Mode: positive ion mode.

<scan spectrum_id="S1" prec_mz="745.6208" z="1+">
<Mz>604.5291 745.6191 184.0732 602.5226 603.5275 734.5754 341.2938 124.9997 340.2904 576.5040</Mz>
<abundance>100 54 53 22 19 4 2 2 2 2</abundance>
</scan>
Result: SM 37:1;O2, C42H85N2O6P, [M+H]+; sphingomyelin by its class-specific fragments. It comes off at 396 s.

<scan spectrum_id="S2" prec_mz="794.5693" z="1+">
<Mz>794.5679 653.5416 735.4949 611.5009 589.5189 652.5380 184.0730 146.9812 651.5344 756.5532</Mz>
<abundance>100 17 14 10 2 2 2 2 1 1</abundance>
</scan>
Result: Fragments: 735.4949 C40H73NaO8P+, 146.9812 C2H5NaO4P+. Best ion formula, uncertain: C43H82NNaO8P+. It comes off at 397 s.

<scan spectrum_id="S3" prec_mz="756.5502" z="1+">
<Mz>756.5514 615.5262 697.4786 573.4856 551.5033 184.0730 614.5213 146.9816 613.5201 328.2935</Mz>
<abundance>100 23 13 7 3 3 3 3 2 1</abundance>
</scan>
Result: Fragments: 697.4786 C39H70O8P+, 613.5201 C40H69O4+, 573.4856 C37H65O4+, 551.5033 C35H67O4+, 184.0730 C5H15NO4P+. Ion formula C42H79NO8P+; adduct and structure open. Likely class: Glycerophospholipids. It comes off at 401 s.

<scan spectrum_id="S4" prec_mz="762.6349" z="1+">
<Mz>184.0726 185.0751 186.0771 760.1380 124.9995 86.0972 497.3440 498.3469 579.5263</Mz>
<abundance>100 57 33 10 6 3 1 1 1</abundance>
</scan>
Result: Main product ions: 184.0726 C5H15NO4P+, 124.9995 C2H6O4P+. [M+H]+ of PC O-35:0, C43H88NO7P (rule-based lipid annotation). It comes off at 406 s.

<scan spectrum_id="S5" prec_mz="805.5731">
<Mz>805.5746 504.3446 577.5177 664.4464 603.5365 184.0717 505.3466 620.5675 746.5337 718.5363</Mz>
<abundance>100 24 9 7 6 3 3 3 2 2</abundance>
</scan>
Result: Unknown. It comes off at 415 s.

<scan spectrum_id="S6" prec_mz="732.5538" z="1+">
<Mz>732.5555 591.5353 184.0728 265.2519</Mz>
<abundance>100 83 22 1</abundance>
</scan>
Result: Fragment formulas: 591.5353 C38H71O4+, 184.0728 C5H15NO4P+. Ion formula C40H79NO8P+; adduct and structure open. Likely class: Glycerophospholipids. It comes off at 421 s.

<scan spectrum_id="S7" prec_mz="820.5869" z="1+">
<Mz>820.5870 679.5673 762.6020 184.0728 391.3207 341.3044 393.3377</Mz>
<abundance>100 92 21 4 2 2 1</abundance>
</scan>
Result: Fragments are those of a phosphatidylethanolamine. Mass fits PE 42:6, C47H82NO8P, as [M+H]+. Sum composition; the individual chains are not resolved. It comes off at 435 s.

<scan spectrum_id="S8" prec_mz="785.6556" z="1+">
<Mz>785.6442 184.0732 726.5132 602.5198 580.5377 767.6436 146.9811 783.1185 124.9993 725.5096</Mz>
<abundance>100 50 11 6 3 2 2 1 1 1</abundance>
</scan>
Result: Lipid SM 40:2;O2 (C45H89N2O6P, [M+H]+); chains and positions are not fixed. It comes off at 437 s.

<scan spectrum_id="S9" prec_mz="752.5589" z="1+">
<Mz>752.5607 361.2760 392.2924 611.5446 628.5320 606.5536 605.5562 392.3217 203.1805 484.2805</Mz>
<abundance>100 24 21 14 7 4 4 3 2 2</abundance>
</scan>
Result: Assigned ions: 628.5320 C40H70NO4+, 611.5446 C41H71O3+, 484.2805 C25H43NO6P+, 203.1805 C15H23+. Lipid PE O-38:5 (C43H78NO7P, [M+H]+); chains and positions are not fixed. It comes off at 442 s.

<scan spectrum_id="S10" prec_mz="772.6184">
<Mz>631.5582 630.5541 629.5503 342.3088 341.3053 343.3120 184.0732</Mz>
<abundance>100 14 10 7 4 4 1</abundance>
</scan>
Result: Unassigned. It comes off at 442 s.

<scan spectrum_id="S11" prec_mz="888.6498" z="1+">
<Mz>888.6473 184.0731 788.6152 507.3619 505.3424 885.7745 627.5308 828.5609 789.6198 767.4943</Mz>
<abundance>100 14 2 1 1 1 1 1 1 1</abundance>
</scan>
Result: Assigned ions: 507.3619 C30H52O4P+, 184.0731 C5H15NO4P+. Fragments are those of a phosphatidylcholine. Mass fits PC 44:7, C52H90NO8P, as [M+H]+. It comes off at 443 s.

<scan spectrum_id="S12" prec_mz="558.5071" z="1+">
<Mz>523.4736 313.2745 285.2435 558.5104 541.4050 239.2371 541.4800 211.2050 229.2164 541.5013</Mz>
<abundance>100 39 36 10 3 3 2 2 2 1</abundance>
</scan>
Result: Fragment formulas: 523.4736 C33H63O4+, 313.2745 C19H37O3+, 285.2435 C17H33O3+. DG 14:0_16:0, C33H64O5, [M+NH4]+; diacylglycerol by its class-specific fragments. Branching and the place of the chain on the backbone are not determined. It comes off at 444 s.

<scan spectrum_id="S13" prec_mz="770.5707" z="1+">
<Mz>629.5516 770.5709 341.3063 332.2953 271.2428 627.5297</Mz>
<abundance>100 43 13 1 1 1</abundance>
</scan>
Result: Main product ions: 629.5516 C41H73O4+, 341.3063 C21H41O3+. phosphatidylethanolamine; PE 38:3; C43H80NO8P; [M+H]+. Only the total of carbons and double bonds is known. It comes off at 445 s.

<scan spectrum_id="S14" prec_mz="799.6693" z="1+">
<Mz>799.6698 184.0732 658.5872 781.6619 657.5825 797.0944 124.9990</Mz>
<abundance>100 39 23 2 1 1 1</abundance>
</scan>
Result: Main product ions: 781.6619 C46H90N2O5P+, 658.5872 C39H81NO4P+, 184.0732 C5H15NO4P+. SM 41:2;O2, C46H91N2O6P, [M+H]+; sphingomyelin by its class-specific fragments. It comes off at 455 s.

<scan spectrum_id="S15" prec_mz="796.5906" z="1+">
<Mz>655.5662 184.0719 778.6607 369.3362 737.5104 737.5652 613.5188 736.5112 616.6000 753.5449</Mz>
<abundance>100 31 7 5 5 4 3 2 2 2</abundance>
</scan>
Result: Ion formula C45H83NO8P+; adduct and structure open. Likely class: Glycerophospholipids. It comes off at 457 s.

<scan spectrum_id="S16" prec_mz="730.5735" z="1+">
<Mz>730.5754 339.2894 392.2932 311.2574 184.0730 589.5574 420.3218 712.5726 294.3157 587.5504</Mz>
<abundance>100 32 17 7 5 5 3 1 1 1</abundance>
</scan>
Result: Fragment formulas: 339.2894 C21H39O3+, 311.2574 C19H35O3+. Ion formula C41H81NO7P+; adduct and structure open. Likely class: Glycerophospholipids. It comes off at 465 s.

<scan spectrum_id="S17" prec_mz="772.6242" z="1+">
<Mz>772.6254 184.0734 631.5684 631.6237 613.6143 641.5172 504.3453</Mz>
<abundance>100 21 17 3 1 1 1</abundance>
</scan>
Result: Assigned ions: 631.5684 C41H75O4+, 613.6143 C39H81O4+, 184.0734 C5H15NO4P+. ether phosphatidylcholine; PC O-36:2; C44H86NO7P; [M+H]+. Only the total of carbons and double bonds is known. It comes off at 467 s.

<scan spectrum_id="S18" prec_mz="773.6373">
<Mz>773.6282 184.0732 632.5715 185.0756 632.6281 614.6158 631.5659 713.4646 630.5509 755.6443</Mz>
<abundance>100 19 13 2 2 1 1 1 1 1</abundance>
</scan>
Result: Not annotated. It comes off at 467 s.

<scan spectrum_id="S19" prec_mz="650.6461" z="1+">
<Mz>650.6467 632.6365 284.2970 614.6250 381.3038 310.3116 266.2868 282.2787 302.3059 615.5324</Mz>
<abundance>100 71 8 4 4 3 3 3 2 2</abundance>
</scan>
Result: Assigned ions: 632.6365 C42H82NO2+, 614.6250 C42H80NO+, 310.3116 C20H40NO+, 284.2970 C18H38NO+. Ion C42H84NO3+, likely [M+H]+ of C42H83NO3; structure open. Likely class: Sphingolipids. It comes off at 469 s.

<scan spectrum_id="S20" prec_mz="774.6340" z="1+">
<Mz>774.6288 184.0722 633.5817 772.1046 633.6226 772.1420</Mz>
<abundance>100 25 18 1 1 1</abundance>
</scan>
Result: Main product ions: 633.5817 C41H77O4+, 184.0722 C5H15NO4P+. Lipid: PC O-36:1 (C44H88NO7P, [M+H]+). It comes off at 469 s.

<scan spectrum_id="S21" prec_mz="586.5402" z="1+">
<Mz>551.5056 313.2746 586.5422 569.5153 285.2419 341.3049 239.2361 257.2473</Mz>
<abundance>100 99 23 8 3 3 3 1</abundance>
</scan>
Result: Assigned ions: 569.5153 C35H69O5+, 551.5056 C35H67O4+, 313.2746 C19H37O3+. Lipid: DG 16:0_16:0 (C35H68O5, [M+NH4]+). The spectrum gives chain length, not branching or attachment site. It comes off at 474 s.

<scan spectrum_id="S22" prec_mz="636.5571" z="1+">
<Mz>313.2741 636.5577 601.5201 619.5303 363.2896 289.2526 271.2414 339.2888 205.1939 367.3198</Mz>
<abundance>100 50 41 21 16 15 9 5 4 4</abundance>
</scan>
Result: Fragments: 619.5303 C39H71O5+, 601.5201 C39H69O4+, 363.2896 C23H39O3+, 313.2741 C19H37O3+. Lipid: DG 16:0_20:3 (C39H70O5, [M+NH4]+). Chain lengths come from the fragments; sn-positions and double-bond positions are open. It comes off at 474 s.

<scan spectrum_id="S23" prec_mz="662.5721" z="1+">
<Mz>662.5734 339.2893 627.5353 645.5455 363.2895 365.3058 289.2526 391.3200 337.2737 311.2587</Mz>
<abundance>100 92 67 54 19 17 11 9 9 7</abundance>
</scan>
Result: Peaks explained: 645.5455 C41H73O5+, 627.5353 C41H71O4+, 363.2895 C23H39O3+, 339.2893 C21H39O3+. Level 3: DG 38:4 | C41H72O5 | [M+NH4]+. Only the total of carbons and double bonds is known. It comes off at 475 s.

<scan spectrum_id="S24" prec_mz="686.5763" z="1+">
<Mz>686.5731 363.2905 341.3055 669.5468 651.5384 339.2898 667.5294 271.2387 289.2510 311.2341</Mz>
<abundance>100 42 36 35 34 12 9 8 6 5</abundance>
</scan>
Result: Peaks explained: 363.2905 C23H39O3+, 341.3055 C21H41O3+. diacylglycerol; DG 40:6; C43H72O5; [M+NH4]+. It comes off at 475 s.

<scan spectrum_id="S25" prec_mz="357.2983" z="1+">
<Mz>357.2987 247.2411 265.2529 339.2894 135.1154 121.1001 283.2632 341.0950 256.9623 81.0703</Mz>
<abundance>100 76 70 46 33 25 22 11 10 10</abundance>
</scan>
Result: Assigned ions: 339.2894 C21H39O3+, 265.2529 C18H33O+, 247.2411 C18H31+, 135.1154 C10H15+. Lipid MG 18:1 (C21H40O4, [M+H]+); chains and positions are not fixed. It comes off at 479 s.

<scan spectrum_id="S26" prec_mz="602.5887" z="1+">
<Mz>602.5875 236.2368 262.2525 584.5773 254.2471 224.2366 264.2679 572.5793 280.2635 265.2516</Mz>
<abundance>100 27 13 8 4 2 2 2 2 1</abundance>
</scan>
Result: Main product ions: 262.2525 C18H32N+, 236.2368 C16H30N+. Ion formula C40H76NO2+; adduct and structure open. Likely class: Sphingolipids. It comes off at 484 s.

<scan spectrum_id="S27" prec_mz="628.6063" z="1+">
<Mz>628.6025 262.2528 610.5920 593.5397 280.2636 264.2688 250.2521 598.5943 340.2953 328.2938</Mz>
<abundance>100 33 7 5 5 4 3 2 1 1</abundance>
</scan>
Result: Assigned ions: 610.5920 C42H76NO+, 262.2528 C18H32N+. Ion formula C42H78NO2+; adduct and structure open. It comes off at 489 s.

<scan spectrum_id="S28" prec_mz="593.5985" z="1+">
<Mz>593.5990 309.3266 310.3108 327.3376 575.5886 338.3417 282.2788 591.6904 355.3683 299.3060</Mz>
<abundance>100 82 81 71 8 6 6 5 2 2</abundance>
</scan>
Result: Peaks explained: 327.3376 C20H43N2O+, 310.3108 C20H40NO+, 309.3266 C20H41N2+. Ion formula C38H77N2O2+; adduct and structure open. It comes off at 492 s.

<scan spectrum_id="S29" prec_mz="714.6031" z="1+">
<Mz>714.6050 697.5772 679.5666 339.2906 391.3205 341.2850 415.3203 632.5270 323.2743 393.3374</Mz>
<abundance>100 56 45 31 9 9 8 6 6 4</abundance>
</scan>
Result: Fragments: 697.5772 C45H77O5+, 679.5666 C45H75O4+, 415.3203 C27H43O3+, 391.3205 C25H43O3+, 341.2850 C24H37O+, 339.2906 C21H39O3+. Level 3: DG 42:6 | C45H76O5 | [M+NH4]+. It comes off at 493 s.

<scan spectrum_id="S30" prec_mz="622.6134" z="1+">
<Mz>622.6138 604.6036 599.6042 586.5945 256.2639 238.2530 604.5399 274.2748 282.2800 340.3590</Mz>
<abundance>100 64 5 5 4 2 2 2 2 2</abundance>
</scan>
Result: Ion formula C40H80NO3+; adduct and structure open. Likely class: Sphingolipids. It comes off at 495 s.

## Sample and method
Method: QTOF positive mode
Run type: pooled QC
Title: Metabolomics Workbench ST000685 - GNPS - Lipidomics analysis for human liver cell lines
